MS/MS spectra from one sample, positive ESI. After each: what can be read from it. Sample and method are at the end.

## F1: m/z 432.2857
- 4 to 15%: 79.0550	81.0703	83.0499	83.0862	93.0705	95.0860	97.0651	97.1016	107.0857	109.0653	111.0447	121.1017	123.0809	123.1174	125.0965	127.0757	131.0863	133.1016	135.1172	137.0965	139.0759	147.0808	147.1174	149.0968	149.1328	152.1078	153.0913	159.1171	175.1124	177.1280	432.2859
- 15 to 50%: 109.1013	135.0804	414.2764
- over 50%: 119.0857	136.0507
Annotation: Tentative composition C24H38N3O4+. tR 562 s.
Peak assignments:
- 432.2859 C24H38N3O4+ (precursor)
- 414.2764 C24H36N3O3+ (H2O lost)
- 177.1280 C12H17O+
- 175.1124 C12H15O+
- 159.1171 C12H15+
- 153.0913 C9H13O2+
- 152.1078 C9H14NO+
- 149.1328 C11H17+
- 149.0968 C10H13O+
- 147.1174 C11H15+
- 147.0808 C10H11O+
- 139.0759 C8H11O2+
- 137.0965 C9H13O+
- 136.0507 C6H6N3O+
- 135.1172 C10H15+
- 135.0804 C9H11O+
- 133.1016 C10H13+
- 131.0863 C10H11+
- 127.0757 C7H11O2+
- 125.0965 C8H13O+
- 123.1174 C9H15+
- 123.0809 C8H11O+
- 119.0857 C9H11+
- 111.0447 C6H7O2+
- 109.1013 C8H13+
- 109.0653 C7H9O+
- 107.0857 C8H11+
- 97.1016 C7H13+
- 97.0651 C6H9O+
- 95.0860 C7H11+
- 93.0705 C7H9+
- 83.0862 C6H11+
- 83.0499 C5H7O+
- 81.0703 C6H9+
- 79.0550 C6H7+

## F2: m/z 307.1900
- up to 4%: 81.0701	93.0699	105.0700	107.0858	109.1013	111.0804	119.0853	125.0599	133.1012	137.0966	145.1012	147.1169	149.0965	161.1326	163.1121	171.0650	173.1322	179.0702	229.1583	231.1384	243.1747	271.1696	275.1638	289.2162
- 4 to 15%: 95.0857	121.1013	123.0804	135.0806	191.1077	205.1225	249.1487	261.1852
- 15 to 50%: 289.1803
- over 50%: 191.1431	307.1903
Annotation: Composition C18H27O4+; not identified further. tR 561 s.
Peak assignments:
- 307.1903 C18H27O4+ (precursor)
- 289.1803 C18H25O3+ (H2O lost)
- 261.1852 C17H25O2+ (CH2O2 lost)
- 249.1487 C15H21O3+ (C3H6O lost)
- 205.1225 C13H17O2+
- 191.1431 C13H19O+
- 191.1077 C12H15O2+
- 135.0806 C9H11O+
- 123.0804 C8H11O+
- 95.0857 C7H11+

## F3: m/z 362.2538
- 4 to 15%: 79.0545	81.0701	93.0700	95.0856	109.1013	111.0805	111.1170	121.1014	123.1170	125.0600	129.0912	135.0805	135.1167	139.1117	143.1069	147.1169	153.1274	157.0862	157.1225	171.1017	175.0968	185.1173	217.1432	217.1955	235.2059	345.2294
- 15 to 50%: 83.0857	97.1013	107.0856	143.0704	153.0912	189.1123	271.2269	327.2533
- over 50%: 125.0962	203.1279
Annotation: Likely formula C18H32O6 ([M+NH4]+, ion C18H36NO6+). Class: Fatty Acyls. tR 562 s.
Peak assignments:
- 271.2269 C16H31O3+ (C2H5NO3 lost)
- 235.2059 C16H27O+
- 217.1955 C16H25+
- 217.1432 C11H21O4+
- 203.1279 C10H19O4+
- 189.1123 C9H17O4+
- 185.1173 C10H17O3+
- 175.0968 C8H15O4+
- 171.1017 C9H15O3+
- 157.1225 C9H17O2+
- 157.0862 C8H13O3+
- 153.1274 C10H17O+
- 153.0912 C9H13O2+
- 147.1169 C11H15+
- 143.1069 C8H15O2+
- 143.0704 C7H11O3+
- 139.1117 C9H15O+
- 135.1167 C10H15+
- 135.0805 C9H11O+
- 129.0912 C7H13O2+
- 125.0962 C8H13O+
- 125.0600 C7H9O2+
- 123.1170 C9H15+
- 111.1170 C8H15+
- 111.0805 C7H11O+
- 109.1013 C8H13+
- 107.0856 C8H11+
- 97.1013 C7H13+
- 95.0856 C7H11+
- 93.0700 C7H9+
- 83.0857 C6H11+
- 81.0701 C6H9+
- 79.0545 C6H7+

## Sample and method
Source given for the study: environmental samples
Preparation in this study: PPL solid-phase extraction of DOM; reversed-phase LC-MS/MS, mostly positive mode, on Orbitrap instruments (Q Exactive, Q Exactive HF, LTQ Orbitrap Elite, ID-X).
Sample metadata: method: laboratory 1; material: algae extract 45% in marine DOM; extract: PPL solid-phase extraction
Study: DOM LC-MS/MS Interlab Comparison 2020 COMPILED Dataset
